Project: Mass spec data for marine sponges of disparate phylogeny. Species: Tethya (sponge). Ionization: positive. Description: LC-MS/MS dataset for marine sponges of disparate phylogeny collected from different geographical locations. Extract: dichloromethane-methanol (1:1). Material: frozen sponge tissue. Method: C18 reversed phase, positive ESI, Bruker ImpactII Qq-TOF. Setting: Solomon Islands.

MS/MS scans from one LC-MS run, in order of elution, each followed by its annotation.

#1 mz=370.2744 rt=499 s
strong (>30%): 370.274 [C24H36NO2+ precursor]
medium (5-30%): 230.189 [C16H24N+ (C8H12O2 lost)] 352.264 [C24H34NO+ (H2O lost)] 353.267
weak (<5%): 81.071 [C6H9+] 95.085 [C7H11+] 106.066 [C7H8N+] 109.101 [C8H13+] 132.080 [C9H10N+] 137.132 180.087 296.689 337.728
Ion formula probably C24H36NO2+. (p = 0.69).
Candidates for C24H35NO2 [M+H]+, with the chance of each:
- CC1(C)CCCC2(C)C1CCC1(C)c3cc(CCC(=O)O)ncc3CCC12, p=0.05
- CC1(C)CCCC2(C)C1CCC(C)(O)C2CC1=NOC(c2ccccc2)C1, p=0.04
- O=C1OC2CCCCC2C2(CCCCC2)C1CCCCNc1ccccc1, p=0.03
- other, p=0.88

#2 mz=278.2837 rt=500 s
strong (>30%): 278.283 [C19H36N+ precursor]
medium (5-30%): 84.081 [C5H10N+ (C14H26 lost)]
weak (<5%): 81.070 [C6H9+ (C13H27N lost)] 85.084 92.050 95.086 [C7H11+ (C12H25N lost)] 106.065 132.081 230.189
The ion is C19H36N+. (p = 1.00).
Candidates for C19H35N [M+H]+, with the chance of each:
- Perhexiline, C1CCC(C(CC2CCCCN2)C2CCCCC2)CC1, p=0.17
- C=CCCCCCCCC1CCC2CCCCC(C)N12, p=0.08
- 277D 2,5-Pyrrolidine trans, C=CCCCCCCCC1CCC(CCCCC=C)N1, p=0.05
- other, p=0.70

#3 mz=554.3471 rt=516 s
strong (>30%): 536.337 [C33H46NO5+ (H2O lost)] 554.347 [C33H48NO6+ precursor]
medium (5-30%): 81.070 [C6H9+] 95.086 [C7H11+] 109.101 [C8H13+] 137.132 164.070 [C9H10NO2+] 230.081 [C13H12NO3+] 260.092 [C14H14NO4+] 262.107 [C14H16NO4+] 518.326 [C33H44NO4+ (2 H2O lost)] 534.320 535.325 537.340 538.343 552.331
weak (<5%): 119.085 [C9H11+] 121.101 244.095 [C14H14NO3+] 263.110 318.278 [C21H36NO+] 519.327
Formula only (level 4): ion C33H48NO6+; adduct uncertain.

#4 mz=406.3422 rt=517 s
strong (>30%): 406.342 [C24H44N3O2+ precursor]
medium (5-30%): 72.081 [C4H10N+] 81.070 [C6H9+] 84.081 [C5H10N+] 86.097 [C5H12N+] 95.086 [C7H11+] 137.132 140.143 [C9H18N+] 155.154 [C9H19N2+] 304.226 [C19H30NO2+ (C5H14N2 lost)] 389.318 [C24H41N2O2+ (NH3 lost)]
weak (<5%): 70.065 [C4H8N+] 93.069 [C7H9+] 109.101 [C8H13+] 129.102 [C6H13N2O+] 138.127 [C9H16N+] 147.115 190.122 [C12H16NO+] 230.189 [C16H24N+ (C8H20N2O2 lost)] 318.242 [C20H32NO2+ (C4H12N2 lost)] 365.250 404.280
Ion C24H44N3O2+, likely [M+H]+ of C24H43N3O2; structure open. (p = 0.72)

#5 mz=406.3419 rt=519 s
strong (>30%): 406.343 [C24H44N3O2+ precursor]
medium (5-30%): 72.081 [C4H10N+] 81.070 [C6H9+] 84.081 [C5H10N+] 86.097 [C5H12N+] 95.086 [C7H11+] 137.132 140.143 [C9H18N+] 155.154 [C9H19N2+] 230.189 [C16H24N+ (C8H20N2O2 lost)] 304.226 [C19H30NO2+ (C5H14N2 lost)] 388.322 389.316 [C24H41N2O2+ (NH3 lost)] 404.317
weak (<5%): 105.070 [C8H9+]
Ion C24H44N3O2+, likely [M+H]+ of C24H43N3O2; structure open. (p = 0.71)

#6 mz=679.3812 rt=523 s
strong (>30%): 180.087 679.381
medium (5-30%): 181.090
No annotation.

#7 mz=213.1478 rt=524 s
strong (>30%): 111.044 [C6H7O2+ (C6H14O lost)] 181.121 [C11H17O2+ (CH4O lost)]
medium (5-30%): 91.055 [C7H7+ (C5H14O3 lost)] 93.070 [C7H9+ (C5H12O3 lost)] 95.085 [C7H11+ (C5H10O3 lost)] 105.070 [C8H9+ (C4H12O3 lost)] 107.085 [C8H11+ (C4H10O3 lost)] 125.059 [C7H9O2+ (C5H12O lost)] 135.080 [C9H11O+ (C3H10O2 lost)] 135.117 145.100 [C11H13+ (CH8O3 lost)] 153.127 [C10H17O+ (C2H4O2 lost)] 163.111 [C11H15O+ (CH6O2 lost)] 182.125 195.138 [C12H19O2+ (H2O lost)] 213.148 [C12H21O3+ precursor]
weak (<5%): 139.074 [C8H11O2+ (C4H10O lost)]
The ion is C12H21O3+. (p = 1.00)

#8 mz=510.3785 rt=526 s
strong (>30%): 510.378 [C29H52NO6+ precursor]
medium (5-30%): 196.133 [C11H18NO2+] 203.179 [C15H23+] 298.193 384.230 492.368 [C29H50NO5+ (H2O lost)] 493.372
weak (<5%): 95.085 [C7H11+] 109.101 [C8H13+] 112.076 [C6H10NO+] 119.086 [C9H11+] 121.101 133.101 [C10H13+] 135.116 147.117 [C11H15+] 161.132 [C12H17+] 226.143 [C12H20NO3+] 234.221 [C16H28N+] 262.216 [C17H28NO+] 286.200 [C15H28NO4+] 474.358 [C29H48NO4+ (2 H2O lost)] 508.364
The ion is C29H52NO6+. (p = 0.98)

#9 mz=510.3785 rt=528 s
strong (>30%): 510.378 [C29H52NO6+ precursor]
medium (5-30%): 196.132 [C11H18NO2+] 203.178 [C15H23+] 384.229 492.368 [C29H50NO5+ (H2O lost)] 493.373
weak (<5%): 95.086 [C7H11+] 109.101 [C8H13+] 112.075 [C6H10NO+] 119.086 [C9H11+] 121.101 133.100 [C10H13+] 135.116 137.132 147.116 [C11H15+] 234.221 [C16H28N+] 286.201 [C15H28NO4+] 298.194 330.739 426.235 474.358 [C29H48NO4+ (2 H2O lost)] 508.361
The ion is C29H52NO6+. (p = 0.98)

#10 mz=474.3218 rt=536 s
strong (>30%): 414.300 [C26H40NO3+ (C2H4O2 lost)] 474.321 [C28H44NO5+ precursor]
medium (5-30%): 81.070 [C6H9+] 93.070 [C7H9+] 95.086 [C7H11+] 105.070 [C8H9+] 107.086 [C8H11+] 109.101 [C8H13+] 119.085 [C9H11+] 121.101 133.100 [C10H13+] 137.132 396.290 [C26H38NO2+ (C2H6O3 lost)] 415.302 472.379
weak (<5%): 110.097 [C7H12N+] 135.116 145.100 [C11H13+] 147.117 [C11H15+] 471.326
The ion is C28H44NO5+. (p = 0.93)

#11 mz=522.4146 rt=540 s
strong (>30%): 522.415 [C31H56NO5+ precursor]
medium (5-30%): 95.086 [C7H11+] 109.101 [C8H13+] 127.112 [C8H15O+] 137.133 148.096 [C6H14NO3+] 156.101 [C8H14NO2+] 424.307 [C24H42NO5+ (C7H14 lost)] 486.396 [C31H52NO3+ (2 H2O lost)] 504.404 [C31H54NO4+ (H2O lost)] 519.387
weak (<5%): 81.070 [C6H9+] 107.086 [C8H11+] 520.357
Ion formula probably C31H56NO5+. (p = 0.61)

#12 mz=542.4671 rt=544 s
strong (>30%): 155.154 [C9H19N2+] 542.468 [C34H60N3O2+ precursor]
medium (5-30%): 70.066 [C4H8N+] 72.081 [C4H10N+] 84.081 [C5H10N+] 86.097 [C5H12N+] 95.086 [C7H11+] 99.044 [C5H7O2+] 114.102 [C5H12N3+] 137.132 140.143 [C9H18N+] 372.173 390.182 440.352 [C29H46NO2+ (C5H14N2 lost)] 454.368 [C30H48NO2+ (C4H12N2 lost)]
weak (<5%): 81.070 [C6H9+] 129.069 [C10H9+] 156.157 157.169 [C9H21N2+] 388.167 441.355 540.427
Ion formula probably C34H60N3O2+. (p = 0.56)

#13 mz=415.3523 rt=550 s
strong (>30%): 115.086 [C5H11N2O+] 397.342 [C23H45N2O3+ (H2O lost)] 415.352 [C23H47N2O4+ precursor]
medium (5-30%): 70.066 [C4H8N+] 116.070 [C5H10NO2+] 133.098 [C5H13N2O2+] 379.332 [C23H43N2O2+ (2 H2O lost)] 398.344
weak (<5%): 109.102 [C8H13+] 113.071 [C5H9N2O+] 116.089 119.085 [C9H11+]
Ion C23H47N2O4+, likely [M+H]+ of C23H46N2O4; structure open. Class: Carboxylic acids and derivatives. (p = 0.97)

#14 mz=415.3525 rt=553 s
strong (>30%): 115.086 [C5H11N2O+] 397.342 [C23H45N2O3+ (H2O lost)] 415.352 [C23H47N2O4+ precursor]
medium (5-30%): 70.065 [C4H8N+] 116.070 [C5H10NO2+] 119.085 [C9H11+] 379.332 [C23H43N2O2+ (2 H2O lost)] 398.344
weak (<5%): 95.085 [C7H11+] 113.071 [C5H9N2O+] 116.089 133.098 [C5H13N2O2+]
Ion C23H47N2O4+, likely [M+H]+ of C23H46N2O4; structure open. Class: Carboxylic acids and derivatives. (p = 0.98).
Candidates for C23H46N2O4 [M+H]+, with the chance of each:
- 3-hydroxyoctadecanoyl ornithine, CCCCCCCCCCCCCCCC(O)CC(=O)NC(CCCN)C(=O)O, p=0.19
- other, p=0.81

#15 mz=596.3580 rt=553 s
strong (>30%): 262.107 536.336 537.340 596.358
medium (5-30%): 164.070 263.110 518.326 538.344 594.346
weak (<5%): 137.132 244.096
Not annotated.

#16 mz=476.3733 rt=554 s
strong (>30%): 109.101 [C8H13+] 476.372 [C29H50NO4+ precursor]
medium (5-30%): 81.070 [C6H9+] 95.086 [C7H11+] 105.070 [C8H9+] 107.085 [C8H11+] 119.085 [C9H11+] 121.101 131.085 [C10H11+] 133.101 [C10H13+] 137.132 145.101 [C11H13+] 149.132 [C11H17+] 156.101 [C8H14NO2+] 161.131 [C12H17+] 175.147 [C13H19+] 238.179 [C14H24NO2+] 294.204 [C17H28NO3+ (C12H22O lost)] 312.216 [C17H30NO4+ (C12H20 lost)] 325.273 [C20H37O3+ (C9H13NO lost)] 458.288
weak (<5%): 123.117
The ion is C29H50NO4+. (p = 0.94)

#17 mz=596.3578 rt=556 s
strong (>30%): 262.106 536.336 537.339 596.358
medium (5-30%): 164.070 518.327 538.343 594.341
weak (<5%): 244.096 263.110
Not annotated.

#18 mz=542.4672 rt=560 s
strong (>30%): 542.468 [C34H60N3O2+ precursor]
medium (5-30%): 72.081 [C4H10N+] 84.081 [C5H10N+] 86.097 [C5H12N+] 95.086 [C7H11+] 137.132 140.144 [C9H18N+] 155.154 [C9H19N2+] 440.352 [C29H46NO2+ (C5H14N2 lost)] 454.368 [C30H48NO2+ (C4H12N2 lost)] 526.352
weak (<5%): 70.066 [C4H8N+] 81.070 [C6H9+] 109.101 [C8H13+] 121.101 124.112 [C8H14N+] 180.088 441.354 455.370 456.384 [C30H50NO2+ (C4H10N2 lost)] 507.431 [C34H55N2O+ (H2O + NH3 lost)] 508.343
Ion formula probably C34H60N3O2+. (p = 0.56)

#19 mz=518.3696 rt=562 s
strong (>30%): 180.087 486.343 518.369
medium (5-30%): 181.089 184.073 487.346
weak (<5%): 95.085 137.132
Not annotated.

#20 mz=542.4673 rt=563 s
strong (>30%): 542.468 [C34H60N3O2+ precursor]
medium (5-30%): 70.066 [C4H8N+] 72.081 [C4H10N+] 84.081 [C5H10N+] 86.096 [C5H12N+] 95.086 [C7H11+] 137.132 140.143 [C9H18N+] 155.154 [C9H19N2+] 184.073 440.352 [C29H46NO2+ (C5H14N2 lost)] 454.368 [C30H48NO2+ (C4H12N2 lost)] 526.352
weak (<5%): 81.070 [C6H9+] 104.107 [C5H14NO+] 109.101 [C8H13+] 124.112 [C8H14N+] 157.168 455.372 456.383 [C30H50NO2+ (C4H10N2 lost)] 507.431 [C34H55N2O+ (H2O + NH3 lost)] 508.343
Level 4: C34H59N3O2 | [M+H]+.
